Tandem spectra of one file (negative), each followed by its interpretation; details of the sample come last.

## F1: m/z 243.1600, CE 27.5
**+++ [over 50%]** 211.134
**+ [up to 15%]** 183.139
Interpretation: Ion formula C13H23O4-; adduct and structure open. Estimated probability 1.00.
Peaks: 183.139: C11H19O2- (loss of C2H4O2); 211.134: C12H19O3- (loss of CH4O)

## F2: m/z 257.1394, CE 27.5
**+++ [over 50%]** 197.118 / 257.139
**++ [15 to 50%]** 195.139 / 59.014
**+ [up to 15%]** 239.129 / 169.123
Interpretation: Ion formula C13H21O5-; adduct and structure open. Estimated probability 1.00.
Peaks: 59.014: C2H3O2- (loss of C11H18O3); 169.123: C10H17O2- (loss of C3H4O3); 195.139: C12H19O2- (loss of CH2O3); 197.118: C11H17O3- (loss of C2H4O2); 239.129: C13H19O4- (loss of H2O); 257.139: C13H21O5- (precursor)

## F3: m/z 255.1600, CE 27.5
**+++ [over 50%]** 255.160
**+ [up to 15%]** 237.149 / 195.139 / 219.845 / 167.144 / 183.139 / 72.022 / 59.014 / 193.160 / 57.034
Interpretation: Ion formula C14H23O4-; adduct and structure open. Estimated probability 1.00.
Peaks: 57.034: C3H5O- (loss of C11H18O3); 59.014: C2H3O2- (loss of C12H20O2); 167.144: C11H19O- (loss of C3H4O3); 183.139: C11H19O2- (loss of C3H4O2); 193.160: C13H21O- (loss of CH2O3); 195.139: C12H19O2- (loss of C2H4O2); 237.149: C14H21O3- (loss of H2O); 255.160: C14H23O4- (precursor)

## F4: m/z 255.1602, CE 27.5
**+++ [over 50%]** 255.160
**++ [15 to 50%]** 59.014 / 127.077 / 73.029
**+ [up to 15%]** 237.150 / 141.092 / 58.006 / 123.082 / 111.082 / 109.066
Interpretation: Ion formula C14H23O4-; adduct and structure open. Class: Fatty Acyls. Estimated probability 1.00.
Peaks: 59.014: C2H3O2- (loss of C12H20O2); 73.029: C3H5O2- (loss of C11H18O2); 109.066: C7H9O- (loss of C7H14O3); 111.082: C7H11O- (loss of C7H12O3); 123.082: C8H11O- (loss of C6H12O3); 127.077: C7H11O2- (loss of C7H12O2); 141.092: C8H13O2- (loss of C6H10O2); 237.150: C14H21O3- (loss of H2O); 255.160: C14H23O4- (precursor)

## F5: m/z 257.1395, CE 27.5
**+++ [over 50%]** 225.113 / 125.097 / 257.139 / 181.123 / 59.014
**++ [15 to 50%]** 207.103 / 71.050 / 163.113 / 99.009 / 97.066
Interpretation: Level 3: related to the [M-H]- ion of 4-Oxododecanedioic acid, O=C(O)CCCCCCCC(=O)CCC(=O)O, with +CH2 (+14.0157 Da). Formula C13H22O5, [M-H]-. Treat the relationship as a lead only.
Peaks: 59.014: C2H3O2- (loss of C11H18O3); 71.050: C4H7O- (loss of C9H14O4); 97.066: C6H9O- (loss of C7H12O4); 99.009: C4H3O3- (loss of C9H18O2); 125.097: C8H13O- (loss of C5H8O4); 163.113: C11H15O- (loss of C2H6O4); 181.123: C11H17O2- (loss of C2H4O3); 207.103: C12H15O3- (loss of CH6O2); 225.113: C12H17O4- (loss of CH4O); 257.139: C13H21O5- (precursor)

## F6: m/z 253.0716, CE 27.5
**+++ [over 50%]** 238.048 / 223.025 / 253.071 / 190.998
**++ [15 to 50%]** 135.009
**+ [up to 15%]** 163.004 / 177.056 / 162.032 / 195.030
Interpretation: Likely formula C12H14O6 ([M-H]-, ion C12H13O6-). Estimated probability 0.99.
Peaks: 177.056: C10H9O3- (loss of C2H4O3); 195.030: C9H7O5- (loss of C3H6O); 223.025: C10H7O6- (loss of C2H6); 238.048: C11H10O6-•; 253.071: C12H13O6- (precursor)

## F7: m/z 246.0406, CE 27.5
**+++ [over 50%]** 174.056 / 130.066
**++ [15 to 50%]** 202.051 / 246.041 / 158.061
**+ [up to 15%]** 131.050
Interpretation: Likely formula C12H9NO5 ([M-H]-, ion C12H8NO5-). Estimated probability 0.99.
Candidates for C12H9NO5 [M-H]-, with the chance of each: 2-(1H-indol-3-yl)-3-oxobutanedioic acid, O=C(O)C(=O)C(C(=O)O)c1c[nH]c2ccccc12: 0.11; O=C(O)Cn1cc(C(=O)C(=O)O)c2ccccc21 (in silico): 0.04; not listed: 0.85
Peaks: 130.066: C9H8N- (loss of C3O5); 131.050: C9H7O- (loss of C3HNO4); 158.061: C10H8NO- (loss of C2O4); 174.056: C10H8NO2- (loss of C2O3); 202.051: C11H8NO3- (loss of CO2); 246.041: C12H8NO5- (precursor)

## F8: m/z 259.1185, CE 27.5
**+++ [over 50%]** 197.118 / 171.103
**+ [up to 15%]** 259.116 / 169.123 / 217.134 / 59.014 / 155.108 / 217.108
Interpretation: Ion formula C12H19O6-; adduct and structure open. Estimated probability 1.00.
Peaks: 59.014: C2H3O2-; 155.108: C9H15O2- (loss of C3H4O4); 169.123: C10H17O2- (loss of C2H2O4); 171.103: C9H15O3- (loss of C3H4O3); 197.118: C11H17O3- (loss of CH2O3); 217.108: C10H17O5- (loss of C2H2O); 259.116: C12H19O6- (precursor)

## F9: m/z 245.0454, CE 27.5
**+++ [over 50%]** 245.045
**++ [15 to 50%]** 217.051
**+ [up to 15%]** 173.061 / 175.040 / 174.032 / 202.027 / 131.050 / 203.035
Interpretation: Likely formula C13H10O5 ([M-H]-, ion C13H9O5-). Estimated probability 0.99.
Peaks: 131.050: C9H7O- (loss of C4H2O4); 173.061: C11H9O2- (loss of C2O3); 174.032: C10H6O3-•; 175.040: C10H7O3- (loss of C3H2O2); 203.035: C11H7O4- (loss of C2H2O); 217.051: C12H9O4- (loss of CO); 245.045: C13H9O5- (precursor)

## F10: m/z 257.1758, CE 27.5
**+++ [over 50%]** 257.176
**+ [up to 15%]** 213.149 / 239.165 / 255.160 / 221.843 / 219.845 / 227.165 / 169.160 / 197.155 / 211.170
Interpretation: Ion formula C14H25O4-; adduct and structure open. Estimated probability 1.00.
Peaks: 169.160: C11H21O- (loss of C3H4O3); 197.155: C12H21O2- (loss of C2H4O2); 211.170: C13H23O2- (loss of CH2O2); 213.149: C12H21O3- (loss of C2H4O); 227.165: C13H23O3- (loss of CH2O); 239.165: C14H23O3- (loss of H2O); 257.176: C14H25O4- (precursor)

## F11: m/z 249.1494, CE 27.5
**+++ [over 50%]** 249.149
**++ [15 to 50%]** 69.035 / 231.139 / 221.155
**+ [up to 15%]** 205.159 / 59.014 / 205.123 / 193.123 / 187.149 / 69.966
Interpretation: Likely formula C15H22O3 ([M-H]-, ion C15H21O3-). Estimated probability 0.98.
Peaks: 59.014: C2H3O2- (loss of C13H18O); 69.035: C4H5O- (loss of C11H16O2); 187.149: C14H19- (loss of CH2O3); 193.123: C12H17O2- (loss of C3H4O); 205.123: C13H17O2- (loss of C2H4O); 205.159: C14H21O- (loss of CO2); 221.155: C14H21O2- (loss of CO); 231.139: C15H19O2- (loss of H2O); 249.149: C15H21O3- (precursor)

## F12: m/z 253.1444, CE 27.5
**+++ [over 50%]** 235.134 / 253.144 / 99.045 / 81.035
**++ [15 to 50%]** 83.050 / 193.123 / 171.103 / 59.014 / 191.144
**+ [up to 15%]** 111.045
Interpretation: Ion formula C14H21O4-; adduct and structure open. Estimated probability 1.00.
Peaks: 59.014: C2H3O2- (loss of C12H18O2); 81.035: C5H5O- (loss of C9H16O3); 83.050: C5H7O- (loss of C9H14O3); 99.045: C5H7O2- (loss of C9H14O2); 111.045: C6H7O2- (loss of C8H14O2); 171.103: C9H15O3- (loss of C5H6O); 191.144: C13H19O- (loss of CH2O3); 193.123: C12H17O2- (loss of C2H4O2); 235.134: C14H19O3- (loss of H2O); 253.144: C14H21O4- (precursor)

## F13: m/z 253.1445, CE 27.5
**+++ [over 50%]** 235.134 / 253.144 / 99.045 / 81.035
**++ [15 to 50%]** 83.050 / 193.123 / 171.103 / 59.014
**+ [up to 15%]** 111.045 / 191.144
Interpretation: Ion formula C14H21O4-; adduct and structure open. Estimated probability 1.00.
Peaks: 59.014: C2H3O2- (loss of C12H18O2); 81.035: C5H5O- (loss of C9H16O3); 83.050: C5H7O- (loss of C9H14O3); 99.045: C5H7O2- (loss of C9H14O2); 111.045: C6H7O2- (loss of C8H14O2); 171.103: C9H15O3- (loss of C5H6O); 191.144: C13H19O- (loss of CH2O3); 193.123: C12H17O2- (loss of C2H4O2); 235.134: C14H19O3- (loss of H2O); 253.144: C14H21O4- (precursor)

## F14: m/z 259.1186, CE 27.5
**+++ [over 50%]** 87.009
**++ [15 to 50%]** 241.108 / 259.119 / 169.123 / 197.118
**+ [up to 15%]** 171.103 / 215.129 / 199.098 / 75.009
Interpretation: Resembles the [M-H]- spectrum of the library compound (O=C(O)CCCCCCCC(O)C(O)C(=O)O, m/z 247.1187); the precursor differs by +C. Likely C12H20O6, observed as [M-H]-. Treat the relationship as a lead only.
Peaks: 75.009: C2H3O3- (loss of C10H16O3); 87.009: C3H3O3- (loss of C9H16O3); 171.103: C9H15O3- (loss of C3H4O3); 197.118: C11H17O3- (loss of CH2O3); 241.108: C12H17O5- (loss of H2O); 259.119: C12H19O6- (precursor)

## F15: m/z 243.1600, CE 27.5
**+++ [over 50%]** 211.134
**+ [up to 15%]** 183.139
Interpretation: Ion formula C13H23O4-; adduct and structure open. Estimated probability 1.00.
Peaks: 183.139: C11H19O2- (loss of C2H4O2); 211.134: C12H19O3- (loss of CH4O)

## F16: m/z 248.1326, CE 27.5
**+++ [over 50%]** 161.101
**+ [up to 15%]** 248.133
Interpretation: Likely formula C11H23NO3S ([M-H]-, ion C11H22NO3S-). Estimated probability 0.99.
Candidates for C11H23NO3S [M-H]-, with the chance of each: 2-amino-3-(8-hydroxyoctylsulfanyl)propanoic acid, NC(CSCCCCCCCCO)C(=O)O: 0.48; CCCCCCC(O)CSCC(N)C(=O)O (in silico): 0.03; not listed: 0.49
Peaks: 161.101: C8H17OS- (loss of C3H5NO2); 248.133: C11H22NO3S- (precursor)

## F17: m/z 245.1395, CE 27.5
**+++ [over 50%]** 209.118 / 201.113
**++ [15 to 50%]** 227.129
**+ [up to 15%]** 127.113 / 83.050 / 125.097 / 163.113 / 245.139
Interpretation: Ion formula C12H21O5-; adduct and structure open. Estimated probability 1.00.
Peaks: 83.050: C5H7O- (loss of C7H14O4); 125.097: C8H13O- (loss of C4H8O4); 127.113: C8H15O- (loss of C4H6O4); 163.113: C11H15O- (loss of CH6O4); 201.113: C10H17O4- (loss of C2H4O); 209.118: C12H17O3- (loss of 2 H2O); 227.129: C12H19O4- (loss of H2O); 245.139: C12H21O5- (precursor)

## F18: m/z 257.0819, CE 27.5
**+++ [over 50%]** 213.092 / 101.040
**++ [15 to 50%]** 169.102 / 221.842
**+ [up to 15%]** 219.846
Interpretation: Likely formula C15H14O4 ([M-H]-, ion C15H13O4-). Estimated probability 0.96.
Peaks: 101.040: C8H5- (loss of C7H8O4); 169.102: C13H13- (loss of C2O4); 213.092: C14H13O2- (loss of CO2)

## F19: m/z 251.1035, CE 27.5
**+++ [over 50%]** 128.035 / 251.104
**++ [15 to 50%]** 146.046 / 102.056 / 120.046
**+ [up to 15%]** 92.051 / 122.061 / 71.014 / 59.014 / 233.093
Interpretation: Likely formula C12H16N2O4 ([M-H]-, ion C12H15N2O4-). Estimated probability 0.99.
Candidates for C12H16N2O4 [M-H]-, with the chance of each: 4-amino-5-[2-(hydroxymethyl)anilino]-5-oxopentanoic acid, NC(CCC(=O)O)C(=O)Nc1ccccc1CO: 0.13; not listed: 0.87
Peaks: 59.014: C2H3O2- (loss of C10H12N2O2); 71.014: C3H3O2- (loss of C9H12N2O2); 92.051: C6H6N- (loss of C6H9NO4); 102.056: C4H8NO2- (loss of C8H7NO2); 120.046: C7H6NO- (loss of C5H9NO3); 122.061: C7H8NO- (loss of C5H7NO3); 128.035: C5H6NO3- (loss of C7H9NO); 146.046: C5H8NO4- (loss of C7H7N); 233.093: C12H13N2O3- (loss of H2O); 251.104: C12H15N2O4- (precursor)

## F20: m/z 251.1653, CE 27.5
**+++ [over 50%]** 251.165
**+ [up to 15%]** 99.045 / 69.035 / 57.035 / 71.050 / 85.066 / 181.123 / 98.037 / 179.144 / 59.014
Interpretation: Likely formula C15H24O3 ([M-H]-, ion C15H23O3-). Estimated probability 0.99.
Peaks: 57.035: C3H5O- (loss of C12H18O2); 59.014: C2H3O2- (loss of C13H20O); 69.035: C4H5O- (loss of C11H18O2); 71.050: C4H7O- (loss of C11H16O2); 85.066: C5H9O- (loss of C10H14O2); 99.045: C5H7O2- (loss of C10H16O); 179.144: C12H19O- (loss of C3H4O2); 181.123: C11H17O2- (loss of C4H6O); 251.165: C15H23O3- (precursor)

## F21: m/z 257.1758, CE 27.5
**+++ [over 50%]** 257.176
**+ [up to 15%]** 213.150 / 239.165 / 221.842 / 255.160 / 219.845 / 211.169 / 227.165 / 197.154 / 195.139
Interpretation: Ion formula C14H25O4-; adduct and structure open. Estimated probability 1.00.
Peaks: 195.139: C12H19O2- (loss of C2H6O2); 197.154: C12H21O2- (loss of C2H4O2); 213.150: C12H21O3- (loss of C2H4O); 227.165: C13H23O3- (loss of CH2O); 239.165: C14H23O3- (loss of H2O); 257.176: C14H25O4- (precursor)

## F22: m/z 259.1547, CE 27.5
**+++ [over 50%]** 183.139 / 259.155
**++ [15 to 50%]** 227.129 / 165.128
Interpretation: Likely formula C13H24O5 ([M-H]-, ion C13H23O5-). Estimated probability 0.98.
Candidates for C13H24O5 [M-H]-, with the chance of each: 3-methoxydodecanedioic acid, COC(CCCCCCCCC(=O)O)CC(=O)O: 0.12; COC(=O)CCCCCCCC(O)CCC(=O)O (in silico): 0.03; not listed: 0.85
Peaks: 165.128: C11H17O- (loss of C2H6O4); 183.139: C11H19O2- (loss of C2H4O3); 227.129: C12H19O4- (loss of CH4O); 259.155: C13H23O5- (precursor)

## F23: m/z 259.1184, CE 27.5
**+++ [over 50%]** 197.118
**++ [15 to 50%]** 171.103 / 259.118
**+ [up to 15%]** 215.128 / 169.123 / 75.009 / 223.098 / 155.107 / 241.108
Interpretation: Ion formula C12H19O6-; adduct and structure open. Estimated probability 1.00.
Peaks: 75.009: C2H3O3- (loss of C10H16O3); 155.107: C9H15O2- (loss of C3H4O4); 169.123: C10H17O2- (loss of C2H2O4); 171.103: C9H15O3- (loss of C3H4O3); 197.118: C11H17O3- (loss of CH2O3); 215.128: C11H19O4- (loss of CO2); 223.098: C12H15O4- (loss of 2 H2O); 241.108: C12H17O5- (loss of H2O); 259.118: C12H19O6- (precursor)

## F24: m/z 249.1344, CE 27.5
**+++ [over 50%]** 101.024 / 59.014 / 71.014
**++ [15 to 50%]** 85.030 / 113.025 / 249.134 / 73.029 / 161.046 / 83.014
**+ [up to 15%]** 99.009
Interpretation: Likely formula C11H22O6 ([M-H]-, ion C11H21O6-). Estimated probability 0.99.
Peaks: 59.014: C2H3O2- (loss of C9H18O4); 71.014: C3H3O2- (loss of C8H18O4); 73.029: C3H5O2- (loss of C8H16O4); 83.014: C4H3O2- (loss of C7H18O4); 85.030: C4H5O2- (loss of C7H16O4); 99.009: C4H3O3- (loss of C7H18O3); 101.024: C4H5O3- (loss of C7H16O3); 113.025: C5H5O3- (loss of C6H16O3); 161.046: C6H9O5- (loss of C5H12O); 249.134: C11H21O6- (precursor)

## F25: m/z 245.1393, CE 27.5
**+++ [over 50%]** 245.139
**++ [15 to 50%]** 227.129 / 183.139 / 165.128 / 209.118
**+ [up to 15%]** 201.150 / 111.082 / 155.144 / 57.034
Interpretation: Ion formula C12H21O5-; adduct and structure open. Estimated probability 1.00.
Peaks: 57.034: C3H5O- (loss of C9H16O4); 111.082: C7H11O- (loss of C5H10O4); 155.144: C10H19O- (loss of C2H2O4); 165.128: C11H17O- (loss of CH4O4); 183.139: C11H19O2- (loss of CH2O3); 201.150: C11H21O3- (loss of CO2); 209.118: C12H17O3- (loss of 2 H2O); 227.129: C12H19O4- (loss of H2O); 245.139: C12H21O5- (precursor)

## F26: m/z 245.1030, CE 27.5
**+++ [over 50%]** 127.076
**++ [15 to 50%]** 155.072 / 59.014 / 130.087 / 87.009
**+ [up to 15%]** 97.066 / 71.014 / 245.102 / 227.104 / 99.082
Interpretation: Likely formula C11H18O6 ([M-H]-, ion C11H17O6-). Estimated probability 0.98.
Peaks: 59.014: C2H3O2- (loss of C9H14O4); 71.014: C3H3O2- (loss of C8H14O4); 87.009: C3H3O3- (loss of C8H14O3); 97.066: C6H9O- (loss of C5H8O5); 99.082: C6H11O- (loss of C5H6O5); 127.076: C7H11O2- (loss of C4H6O4); 155.072: C8H11O3- (loss of C3H6O3); 245.102: C11H17O6- (precursor)

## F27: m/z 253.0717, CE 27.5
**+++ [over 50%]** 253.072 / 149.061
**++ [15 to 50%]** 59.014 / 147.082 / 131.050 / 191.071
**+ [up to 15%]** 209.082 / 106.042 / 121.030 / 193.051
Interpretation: Likely formula C12H14O6 ([M-H]-, ion C12H13O6-). Estimated probability 1.00.
Peaks: 59.014: C2H3O2- (loss of C10H10O4); 121.030: C7H5O2- (loss of C5H8O4); 131.050: C9H7O- (loss of C3H6O5); 147.082: C10H11O- (loss of C2H2O5); 149.061: C9H9O2- (loss of C3H4O4); 191.071: C11H11O3- (loss of CH2O3); 193.051: C10H9O4- (loss of C2H4O2); 209.082: C11H13O4- (loss of CO2); 253.072: C12H13O6- (precursor)

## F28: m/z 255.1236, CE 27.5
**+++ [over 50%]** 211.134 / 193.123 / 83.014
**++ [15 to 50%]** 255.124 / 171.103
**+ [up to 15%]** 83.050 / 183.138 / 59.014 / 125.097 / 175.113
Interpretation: Ion formula C13H19O5-; adduct and structure open. Estimated probability 1.00.
Peaks: 59.014: C2H3O2- (loss of C11H16O3); 83.014: C4H3O2- (loss of C9H16O3); 83.050: C5H7O- (loss of C8H12O4); 125.097: C8H13O- (loss of C5H6O4); 171.103: C9H15O3- (loss of C4H4O2); 175.113: C12H15O- (loss of CH4O4); 193.123: C12H17O2- (loss of CH2O3); 211.134: C12H19O3- (loss of CO2); 255.124: C13H19O5- (precursor)

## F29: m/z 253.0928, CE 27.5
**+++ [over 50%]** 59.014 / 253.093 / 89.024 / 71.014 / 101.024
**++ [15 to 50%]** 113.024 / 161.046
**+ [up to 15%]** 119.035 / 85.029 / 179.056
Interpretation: Ion formula C9H17O8-; adduct and structure open. Estimated probability 1.00.
Peaks: 59.014: C2H3O2- (loss of C7H14O6); 71.014: C3H3O2- (loss of C6H14O6); 85.029: C4H5O2- (loss of C5H12O6); 89.024: C3H5O3- (loss of C6H12O5); 101.024: C4H5O3- (loss of C5H12O5); 113.024: C5H5O3- (loss of C4H12O5); 119.035: C4H7O4- (loss of C5H10O4); 161.046: C6H9O5- (loss of C3H8O3); 179.056: C6H11O6- (loss of C3H6O2); 253.093: C9H17O8- (precursor)

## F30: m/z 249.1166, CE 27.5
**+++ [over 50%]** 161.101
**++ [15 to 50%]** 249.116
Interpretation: Precursor ion composition C11H21O4S-; no structure assigned.
Peaks: 161.101: C8H17OS- (loss of C3H4O3); 249.116: C11H21O4S- (precursor)

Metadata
Study organism: Rostellularia procumbens
Instrument: Q Exactive
Title: Reference metabolome of Rostellularia procumbens, several tissues, redundant spectra removed
